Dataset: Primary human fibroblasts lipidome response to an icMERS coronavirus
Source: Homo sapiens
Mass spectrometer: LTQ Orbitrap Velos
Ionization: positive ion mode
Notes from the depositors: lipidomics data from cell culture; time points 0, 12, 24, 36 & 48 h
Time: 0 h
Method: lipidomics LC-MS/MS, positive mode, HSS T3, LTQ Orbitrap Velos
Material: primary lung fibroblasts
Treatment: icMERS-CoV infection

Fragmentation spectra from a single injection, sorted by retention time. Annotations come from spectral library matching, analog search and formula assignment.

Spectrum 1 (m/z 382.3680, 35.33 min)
382.370 / 0.92 "C24H48NO2+ precursor", 364.358 / 0.26 "C24H46NO+ loss of H2O", 340.360 / 0.06, 323.331 / 0.37 "C22H43O+ loss of C2H5NO", 322.347 / 1.00 "C22H44N+ loss of C2H4O2", 282.317 / 0.07 "C19H40N+", 270.316 / 0.13 "C18H40N+", 253.993 / 0.03,
191.081 / 0.03, 186.896 / 0.03, 179.233 / 0.04, 143.090 / 0.03, 128.955 / 0.04, 113.060 / 0.09 "C6H9O2+", 111.944 / 0.03
Assignment: Ion C24H48NO2+, likely [M+H]+ of C24H47NO2; structure open. Estimated probability 0.92.

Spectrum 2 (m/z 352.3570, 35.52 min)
352.358 / 1.00 "C23H46NO+ precursor", 335.328 / 0.02, 310.872 / 0.01, 289.916 / 0.01, 281.927 / 0.01, 275.281 / 0.01, 249.033 / 0.01, 216.178 / 0.01,
177.165 / 0.01 "C13H21+", 151.148 / 0.01 "C11H19+", 149.132 / 0.03 "C11H17+", 143.107 / 0.02, 137.133 / 0.02 "C10H17+", 135.117 / 0.02 "C10H15+", 128.954 / 0.02, 125.096 / 0.01 "C8H13O+",
123.117 / 0.03 "C9H15+", 121.101 / 0.02 "C9H13+", 111.117 / 0.04 "C8H15+", 109.101 / 0.06 "C8H13+", 107.084 / 0.01, 97.101 / 0.03 "C7H13+", 95.086 / 0.03 "C7H11+", 91.967 / 0.01
Assignment: The ion is C23H46NO+. Estimated probability 0.93.

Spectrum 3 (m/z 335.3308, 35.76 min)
335.333 / 1.00 "C23H43O+ precursor", 317.320 / 0.12 "C23H41+ loss of H2O", 247.241 / 0.02, 235.007 / 0.02, 191.179 / 0.13 "C14H23+", 181.160 / 0.03 "C12H21O+", 177.164 / 0.06 "C13H21+", 167.143 / 0.15 "C11H19O+",
165.163 / 0.04, 163.148 / 0.05 "C12H19+", 159.970 / 0.02, 153.127 / 0.03 "C10H17O+", 151.149 / 0.07 "C11H19+", 149.132 / 0.12 "C11H17+", 139.112 / 0.04 "C9H15O+", 137.132 / 0.09 "C10H17+",
135.118 / 0.05 "C10H15+", 128.951 / 0.02, 125.133 / 0.06 "C9H17+", 125.096 / 0.14 "C8H13O+", 123.117 / 0.24 "C9H15+", 121.101 / 0.10 "C9H13+", 111.117 / 0.11 "C8H15+", 109.101 / 0.19 "C8H13+",
107.085 / 0.04 "C8H11+", 97.101 / 0.10 "C7H13+", 97.064 / 0.05 "C6H9O+", 95.086 / 0.11 "C7H11+"
Assignment: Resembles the [M+H-H2O]+ spectrum of Lactobacillic acid (CCCCCCC1CC1CCCCCCCCCC(=O)O, m/z 279.2682); the precursor differs by +C4H8. Ion formula C23H43O+. The link is tentative.

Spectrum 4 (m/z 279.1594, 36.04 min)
261.223 / 0.08, 254.179 / 0.07, 241.822 / 0.07, 201.049 / 0.09, 178.033 / 0.06, 149.024 / 1.00 "C8H5O3+", 140.933 / 0.06, 114.100 / 0.06,
95.085 / 0.07 "C7H11+"
Assignment: Ion C16H23O4+, likely [M+H]+ of C16H22O4; structure open. Likely class: Benzene and substituted derivatives. Estimated probability 0.97.
Candidates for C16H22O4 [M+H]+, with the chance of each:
- Dibutyl phthalate, CCCCOC(=O)c1ccccc1C(=O)OCCCC 30%
- Diisobutyl phthalate, CC(C)COC(=O)c1ccccc1C(=O)OCC(C)C 7%
- Octyl hydrogen phthalate, CCCCCCCCOC(=O)c1ccccc1C(=O)O 6%
- something else 57%

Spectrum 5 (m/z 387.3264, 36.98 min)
387.325 / 0.86 "C26H43O2+ precursor", 326.333 / 0.04, 325.330 / 0.06, 219.138 / 0.06 "C14H19O2+", 201.127 / 1.00 "C14H17O+", 177.091 / 0.04, 173.096 / 0.20 "C12H13O+"
Assignment: Tentative composition C26H43O2+. Estimated probability 0.64.

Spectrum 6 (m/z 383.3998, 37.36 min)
366.374 / 1.00 "C24H48NO+ loss of NH3", 354.373 / 0.24 "C23H48NO+ loss of CH3N", 338.345 / 0.13, 330.408 / 0.08, 328.359 / 0.43 "C21H46NO+ loss of C3H5N", 324.363 / 0.23 "C22H46N+ loss of C2H5NO", 298.310 / 0.90 "C19H40NO+ loss of C5H11N", 192.159 / 0.09,
189.951 / 0.10, 103.075 / 0.11, 95.085 / 0.12 "C7H11+"
Assignment: Ion C24H51N2O+, likely [M+H]+ of C24H50N2O; structure open. Estimated probability 0.75.
Candidates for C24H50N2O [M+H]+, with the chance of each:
- CCCCCCCCCCCCCCCCCCNCCCCNC(C)=O 11%
- CCCCCCCCCCCCCCCCCCC(=O)NCCCCCN (in silico) 7%
- N-(2-aminoethyl)docosanamide, CCCCCCCCCCCCCCCCCCCCCC(=O)NCCN 4%
- something else 78%

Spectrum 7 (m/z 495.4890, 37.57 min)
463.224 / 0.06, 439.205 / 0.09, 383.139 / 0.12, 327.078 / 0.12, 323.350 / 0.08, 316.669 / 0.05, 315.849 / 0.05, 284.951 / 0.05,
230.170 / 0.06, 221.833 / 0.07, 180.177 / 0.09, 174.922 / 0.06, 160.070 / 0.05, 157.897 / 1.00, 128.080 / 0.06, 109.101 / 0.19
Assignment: No annotation.

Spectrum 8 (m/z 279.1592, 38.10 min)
210.778 / 0.07, 201.095 / 0.07, 149.023 / 1.00 "C8H5O3+", 126.141 / 0.06, 126.135 / 0.06, 125.096 / 0.06 "C8H13O+", 121.100 / 0.07
Assignment: Ion C16H23O4+, likely [M+H]+ of C16H22O4; structure open. Likely class: Benzene and substituted derivatives. Estimated probability 0.97.
Candidates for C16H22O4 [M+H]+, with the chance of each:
- Dibutyl phthalate, CCCCOC(=O)c1ccccc1C(=O)OCCCC 30%
- Diisobutyl phthalate, CC(C)COC(=O)c1ccccc1C(=O)OCC(C)C 6%
- Octyl hydrogen phthalate, CCCCCCCCOC(=O)c1ccccc1C(=O)O 5%
- something else 59%

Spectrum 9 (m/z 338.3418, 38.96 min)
338.342 / 1.00 "C22H44NO+ precursor", 321.315 / 0.26 "C22H41O+ loss of NH3", 303.305 / 0.26 "C22H39+ loss of H2O + NH3", 226.217 / 0.03 "C14H28NO+", 212.201 / 0.03 "C13H26NO+", 198.185 / 0.03 "C12H24NO+", 191.180 / 0.03, 184.170 / 0.04 "C11H22NO+",
177.164 / 0.04 "C13H21+", 170.154 / 0.04 "C10H20NO+", 163.148 / 0.06 "C12H19+", 156.138 / 0.05 "C9H18NO+", 149.133 / 0.08 "C11H17+", 142.123 / 0.05 "C8H16NO+", 139.112 / 0.04 "C9H15O+", 135.117 / 0.09 "C10H15+",
128.107 / 0.07 "C7H14NO+", 125.132 / 0.04 "C9H17+", 125.096 / 0.04, 123.117 / 0.05 "C9H15+", 121.101 / 0.05 "C9H13+", 114.091 / 0.08 "C6H12NO+", 111.117 / 0.09 "C8H15+", 111.080 / 0.04,
109.101 / 0.07 "C8H13+", 100.076 / 0.04, 97.101 / 0.12 "C7H13+", 95.085 / 0.07
Assignment: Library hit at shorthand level: FA 22:1 amide | C22H43NO | [M+H]+. Class: fatty acid amide.

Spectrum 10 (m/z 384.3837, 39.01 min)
384.384 / 1.00 "C24H50NO2+ precursor", 366.374 / 0.27 "C24H48NO+ loss of H2O", 338.377 / 0.05 "C23H48N+ loss of CH2O2", 328.356 / 0.05 "C21H46NO+ loss of C3H4O", 324.363 / 0.07 "C22H46N+ loss of C2H4O2", 324.323 / 0.02, 323.331 / 0.45 "C22H43O+ loss of C2H7NO", 298.308 / 0.03,
158.877 / 0.02, 155.118 / 0.03, 109.100 / 0.02 "C8H13+", 106.060 / 0.02
Assignment: Ion C24H50NO2+, likely [M+H]+ of C24H49NO2; structure open. Estimated probability 0.79.
Candidates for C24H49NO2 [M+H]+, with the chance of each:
- NAE 22:0, CCCCCCCCCCCCCCCCCCCCCC(=O)NCCO 29%
- something else 71%

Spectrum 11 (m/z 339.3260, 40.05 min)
321.363 / 0.03, 267.232 / 1.00 "C17H31O2+ loss of C5H12", 265.268 / 0.06, 249.313 / 0.15, 247.298 / 0.02, 167.163 / 0.02, 153.102 / 0.03, 151.168 / 0.04,
137.095 / 0.07, 123.044 / 0.06, 111.104 / 0.06, 109.062 / 0.06, 97.031 / 0.12, 95.041 / 0.07, 83.001 / 0.03, 81.060 / 0.04
Assignment: The ion is C22H43O2+. Estimated probability 0.94.

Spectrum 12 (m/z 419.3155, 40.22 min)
327.334 / 0.04, 307.185 / 0.03, 229.001 / 0.03, 190.204 / 0.03, 169.193 / 0.03, 149.023 / 1.00 "C8H5O3+", 123.117 / 0.05 "C9H15+", 111.117 / 0.04,
109.101 / 0.07 "C8H13+"
Assignment: Ion C26H43O4+, likely [M+H]+ of C26H42O4; structure open. Likely class: Benzene and substituted derivatives. Estimated probability 0.96.
Candidates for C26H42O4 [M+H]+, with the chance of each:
- Diisononyl phthalate, CC(C)CCCCCCOC(=O)c1ccccc1C(=O)OCCCCCCC(C)C 30%
- Octyl decyl phthalate, CCCCCCCCCCOC(=O)c1ccccc1C(=O)OCCCCCCCC 3%
- Dinonyl phthalate, CCCCCCCCCOC(=O)c1ccccc1C(=O)OCCCCCCCCC 3%
- something else 64%

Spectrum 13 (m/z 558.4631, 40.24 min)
558.463 / 1.00 "C34H60N3O3+ precursor", 540.452 / 0.15 "C34H58N3O2+ loss of H2O", 484.390 / 0.06 "C30H50N3O2+ loss of C4H10O", 475.390 / 0.03 "C29H51N2O3+ loss of C5H9N", 474.405 / 0.04 "C29H52N3O2+ loss of C5H8O", 293.185 / 0.01, 292.202 / 0.49 "C16H26N3O2+", 218.129 / 0.02,
209.129 / 0.06 "C11H17N2O2+", 208.144 / 0.02
Assignment: Ion C34H60N3O3+, likely [M+H]+ of C34H59N3O3; structure open. Estimated probability 0.95.

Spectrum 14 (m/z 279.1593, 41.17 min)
273.932 / 0.08, 201.045 / 0.10, 185.912 / 0.07, 149.024 / 1.00 "C8H5O3+", 124.874 / 0.07, 102.954 / 0.07
Assignment: Ion C16H23O4+, likely [M+H]+ of C16H22O4; structure open. Likely class: Benzene and substituted derivatives. Estimated probability 0.96.
Candidates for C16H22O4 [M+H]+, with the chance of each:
- Octyl hydrogen phthalate, CCCCCCCCOC(=O)c1ccccc1C(=O)O 30%
- Diisobutyl phthalate, CC(C)COC(=O)c1ccccc1C(=O)OCC(C)C 7%
- Dibutyl phthalate, CCCCOC(=O)c1ccccc1C(=O)OCCCC 6%
- 2-Methyl butyl propyl phthalate, CCCOC(=O)c1ccccc1C(=O)OCC(C)CC 3%
- something else 54%

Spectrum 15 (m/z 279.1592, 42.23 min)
261.145 / 0.06, 241.075 / 0.07, 216.000 / 0.07, 210.795 / 0.07, 189.066 / 0.06, 163.804 / 0.06, 149.024 / 1.00 "C8H5O3+", 121.105 / 0.06,
98.923 / 0.07
Assignment: Ion C16H23O4+, likely [M+H]+ of C16H22O4; structure open. Likely class: Benzene and substituted derivatives. Estimated probability 0.97.
Candidates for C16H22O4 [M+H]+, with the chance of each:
- Dibutyl phthalate, CCCCOC(=O)c1ccccc1C(=O)OCCCC 30%
- Diisobutyl phthalate, CC(C)COC(=O)c1ccccc1C(=O)OCC(C)C 6%
- Octyl hydrogen phthalate, CCCCCCCCOC(=O)c1ccccc1C(=O)O 5%
- something else 59%

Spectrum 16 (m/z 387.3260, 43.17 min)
387.325 / 0.13 "C26H43O2+ precursor", 326.334 / 0.05, 325.330 / 0.11, 267.268 / 0.09 "C18H35O+", 249.258 / 0.05 "C18H33+", 201.129 / 0.03, 165.165 / 0.03, 151.148 / 0.05 "C11H19+",
137.133 / 0.15 "C10H17+", 125.132 / 0.05 "C9H17+", 123.117 / 0.34 "C9H15+", 121.065 / 0.17 "C8H9O+", 111.117 / 0.22 "C8H15+", 109.101 / 0.64 "C8H13+", 105.070 / 0.44 "C8H9+", 103.054 / 0.05 "C8H7+",
97.101 / 0.43 "C7H13+", 95.085 / 1.00 "C7H11+", 93.070 / 0.02
Assignment: The ion is C26H43O2+. Estimated probability 0.99.

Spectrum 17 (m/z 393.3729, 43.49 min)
393.372 / 0.39 "C26H49O2+ precursor", 376.262 / 0.16, 375.364 / 0.34, 249.221 / 0.16 "C17H29O+", 225.185 / 0.13 "C14H25O2+", 221.191 / 0.17 "C15H25O+", 207.175 / 0.25 "C14H23O+", 197.154 / 0.14 "C12H21O2+",
193.195 / 0.16 "C14H25+", 193.159 / 0.17 "C13H21O+", 183.138 / 0.81 "C11H19O2+", 179.180 / 0.26 "C13H23+", 179.143 / 0.17 "C12H19O+", 165.164 / 0.30 "C12H21+", 165.127 / 0.28 "C11H17O+", 155.107 / 0.12 "C9H15O2+",
151.148 / 0.39 "C11H19+", 151.112 / 0.17 "C10H15O+", 149.023 / 0.14, 141.091 / 0.21 "C8H13O2+", 137.133 / 1.00 "C10H17+", 123.117 / 0.65 "C9H15+", 123.081 / 0.13 "C8H11O+", 113.060 / 0.46 "C6H9O2+",
111.117 / 0.22 "C8H15+", 109.101 / 0.70 "C8H13+", 97.101 / 0.28 "C7H13+", 95.085 / 0.56 "C7H11+"
Assignment: Tentative composition C26H49O2+. Estimated probability 0.82.

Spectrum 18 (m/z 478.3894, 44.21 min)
449.117 / 0.17, 434.475 / 0.31, 428.356 / 0.20, 393.411 / 0.21, 372.747 / 0.17, 308.332 / 0.93 "C21H42N+", 302.143 / 0.20, 236.902 / 0.24,
210.149 / 1.00 "C12H20NO2+", 197.080 / 0.17 "C10H13O4+", 149.024 / 0.41 "C8H5O3+", 140.143 / 0.58, 102.127 / 0.52, 96.943 / 0.19
Assignment: The ion is C29H52NO4+. Estimated probability 0.94.

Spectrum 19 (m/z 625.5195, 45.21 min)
625.519 / 1.00 "C41H69O4+ precursor", 393.300 / 0.06 "C24H41O4+", 341.305 / 0.04 "C21H41O3+", 339.289 / 0.92 "C21H39O3+", 269.226 / 0.06 "C20H29+", 265.252 / 0.13 "C18H33O+", 247.242 / 0.06 "C18H31+", 203.180 / 0.19 "C15H23+",
201.162 / 0.04, 171.117 / 0.04 "C13H15+", 149.133 / 0.07 "C11H17+", 147.117 / 0.05 "C11H15+", 137.132 / 0.04 "C10H17+", 135.117 / 0.13 "C10H15+", 133.101 / 0.11 "C10H13+", 131.086 / 0.08 "C10H11+",
123.117 / 0.08 "C9H15+", 121.101 / 0.17 "C9H13+", 119.085 / 0.15 "C9H11+", 117.070 / 0.06 "C9H9+", 111.117 / 0.05 "C8H15+", 109.101 / 0.12 "C8H13+", 107.085 / 0.07 "C8H11+", 105.070 / 0.08 "C8H9+",
97.101 / 0.08 "C7H13+", 95.085 / 0.20 "C7H11+", 93.070 / 0.08 "C7H9+", 91.054 / 0.08 "C7H7+"
Assignment: Ion C41H69O4+, likely [M+H-H2O]+ of C41H70O5; structure open. Likely class: Glycerolipids. Estimated probability 0.97.

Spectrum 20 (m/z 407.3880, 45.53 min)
407.391 / 1.00 "C27H51O2+ precursor", 389.378 / 0.31 "C27H49O+ loss of H2O", 361.386 / 0.16, 253.217 / 0.11 "C16H29O2+", 211.170 / 0.12 "C13H23O2+", 207.174 / 0.11 "C14H23O+", 197.154 / 0.19 "C12H21O2+", 193.159 / 0.11 "C13H21O+",
183.138 / 0.16 "C11H19O2+", 179.180 / 0.16 "C13H23+", 179.143 / 0.19 "C12H19O+", 169.123 / 0.14 "C10H17O2+", 165.164 / 0.22 "C12H21+", 155.107 / 0.24 "C9H15O2+", 151.148 / 0.40 "C11H19+", 141.091 / 0.22 "C8H13O2+",
137.133 / 0.56 "C10H17+", 137.096 / 0.27 "C9H13O+", 127.076 / 0.18 "C7H11O2+", 123.117 / 0.52 "C9H15+", 123.080 / 0.16 "C8H11O+", 113.060 / 0.61 "C6H9O2+", 111.117 / 0.27 "C8H15+", 111.080 / 0.12 "C7H11O+",
109.101 / 0.47 "C8H13+", 109.065 / 0.11 "C7H9O+", 97.101 / 0.22 "C7H13+", 95.085 / 0.33 "C7H11+"
Assignment: The ion is C27H51O2+. Estimated probability 0.94.

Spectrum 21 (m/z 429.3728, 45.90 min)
429.373 / 1.00 "C29H49O2+ precursor", 411.363 / 0.05 "C29H47O+ loss of H2O", 401.342 / 0.06 "C27H45O2+ loss of C2H4", 373.310 / 0.03, 359.295 / 0.02, 359.029 / 0.02, 345.279 / 0.02, 341.017 / 0.02,
331.264 / 0.02, 317.248 / 0.03, 303.232 / 0.05 "C20H31O2+", 289.216 / 0.04 "C19H29O2+", 275.201 / 0.04 "C18H27O2+", 261.185 / 0.03, 247.170 / 0.04 "C16H23O2+", 233.154 / 0.05 "C15H21O2+",
219.138 / 0.10 "C14H19O2+", 205.123 / 0.11 "C13H17O2+", 201.127 / 0.03, 191.107 / 0.08 "C12H15O2+", 189.128 / 0.02, 177.091 / 0.06 "C11H13O2+", 175.112 / 0.05 "C12H15O+", 165.091 / 0.88 "C10H13O2+",
163.112 / 0.17 "C11H15O+", 149.096 / 0.04 "C10H13O+", 95.085 / 0.02
Assignment: The ion is C29H49O2+. Estimated probability 0.97.

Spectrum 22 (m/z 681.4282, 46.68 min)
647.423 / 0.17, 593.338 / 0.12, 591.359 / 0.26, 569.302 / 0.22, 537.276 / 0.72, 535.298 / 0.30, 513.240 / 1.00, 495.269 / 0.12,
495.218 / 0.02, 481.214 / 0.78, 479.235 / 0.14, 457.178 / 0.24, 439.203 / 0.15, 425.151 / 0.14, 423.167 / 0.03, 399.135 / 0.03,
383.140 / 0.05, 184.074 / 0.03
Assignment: No confident match or formula.
